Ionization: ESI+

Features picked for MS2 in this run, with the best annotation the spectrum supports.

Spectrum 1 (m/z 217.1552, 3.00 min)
55.0549|17.4% [C4H7+]; 60.0450|29.6% [C2H6NO+]; 71.0859|19.8% [C5H11+]; 74.0605|9.2% [C3H8NO+]; 76.0397|22.8% [C2H6NO2+]; 85.0398|56.9% [C3H5N2O+]; 87.0554|38.4% [C3H7N2O+]; 97.1015|18.0% [C7H13+]; 99.0805|29.7% [C6H11O+]; 107.0857|9.5% [C8H11+]; 111.0442|7.8% [C6H7O2+]; 114.1282|35.0% [C7H16N+]; 125.0967|28.8% [C8H13O+ loss of C2H8N2O2]; 142.1231|61.1% [C8H16NO+ loss of C2H5NO2]; 155.0705|15.1%; 157.0264|33.6%; 157.1227|24.6% [C9H17O2+ loss of CH4N2O]; 173.0820|7.8%; 176.0339|7.8%; 176.9724|24.0%; 194.9440|16.6%; 217.1554|100.0% [C10H21N2O3+ (precursor)]
Result: C10H21N2O3+; most likely C10H20N2O3 as [M+H]+. No structure assigned. Confidence 0.85.

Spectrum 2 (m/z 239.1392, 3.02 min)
84.0812|4.8% [C5H10N+]; 89.0600|9.2%; 130.0866|3.7%; 133.0862|3.8%; 134.0967|100.0% [C9H12N+]; 135.1000|3.2%; 197.1289|27.2% [C10H17N2O2+ loss of C2H2O]; 239.1410|11.3% [C12H19N2O3+ (precursor)]
Result: Best ion formula, uncertain: C12H19N2O3+. Likely class: Carboxylic acids and derivatives. Confidence 0.72.
Candidates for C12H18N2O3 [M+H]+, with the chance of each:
CC(=O)NC(CCCCn1cccc1)C(=O)O (in silico) 17%
something else 83%

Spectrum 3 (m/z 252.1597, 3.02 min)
59.0498|8.9% [C3H7O+]; 80.9481|1.0%; 84.9597|1.7%; 149.0839|1.0%; 206.1544|41.5% [C13H20NO+ loss of CH2O2]; 207.1588|1.2%; 210.9511|4.0%; 228.9613|1.2%; 234.1255|1.6%; 234.1492|49.2% [C14H20NO2+ loss of H2O]; 235.1528|4.1%; 252.1597|100.0% [C14H22NO3+ (precursor)]
Result: C14H22NO3+; most likely C14H21NO3 as [M+H]+. No structure assigned. Confidence 0.91.
Candidates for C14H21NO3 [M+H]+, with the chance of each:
CC(C)CC(NCCc1ccc(O)cc1)C(=O)O 10%
8-(5-hydroxy-6-methyl-2-pyridinyl)octanoic acid, Cc1nc(CCCCCCCC(=O)O)ccc1O 6%
2-[(2-hydroxy-2-phenylethyl)amino]-4-methylpentanoic acid, CC(C)CC(NCC(O)c1ccccc1)C(=O)O 5%
something else 79%

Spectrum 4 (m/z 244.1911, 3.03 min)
50.0717|2.6%; 56.0501|4.7% [C3H6N+]; 63.0513|3.5%; 76.0396|3.3%; 81.0705|5.3% [C6H9+]; 84.0811|36.3% [C5H10N+]; 86.0968|18.1% [C5H12N+]; 97.0592|3.5%; 102.0553|4.6% [C4H8NO2+]; 102.0915|41.9% [C5H12NO+]; 129.8299|3.5%; 130.0865|100.0% [C6H12NO2+]; 154.1237|7.0% [C9H16NO+ loss of C4H10O2]; 165.8307|3.4%; 200.1284|4.8% [C10H18NO3+ loss of C3H8]; 227.1325|3.4%
Result: C13H26NO3+; most likely C13H25NO3 as [M+H]+. No structure assigned. Confidence 0.91.

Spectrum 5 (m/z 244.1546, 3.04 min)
56.0501|18.7% [C3H6N+]; 57.0341|4.7% [C3H5O+]; 64.9774|4.4%; 81.0701|6.7% [C6H9+]; 84.0811|33.5% [C5H10N+]; 86.0968|23.7% [C5H12N+]; 95.0861|4.1% [C7H11+]; 99.0441|5.2% [C5H7O2+]; 101.0594|7.2% [C5H9O2+]; 102.0551|67.5% [C4H8NO2+]; 102.0915|35.1% [C5H12NO+]; 107.0854|4.9% [C8H11+]; 128.8850|4.0%; 130.0865|100.0% [C6H12NO2+]; 133.1008|4.8% [C10H13+]; 154.1231|24.9% [C9H16NO+ loss of C3H6O3]; 180.1384|5.9% [C11H18NO+ loss of CH2O2 + H2O]; 183.1017|8.4% [C10H15O3+ loss of C2H7NO]; 200.1288|23.6% [C10H18NO3+ loss of C2H4O]; 221.1287|6.6%; 226.1449|9.3% [C12H20NO3+ loss of H2O]; 244.1549|42.1% [C12H22NO4+ (precursor)]
Result: Ion formula C12H22NO4+; adduct and structure open. Confidence 1.00.
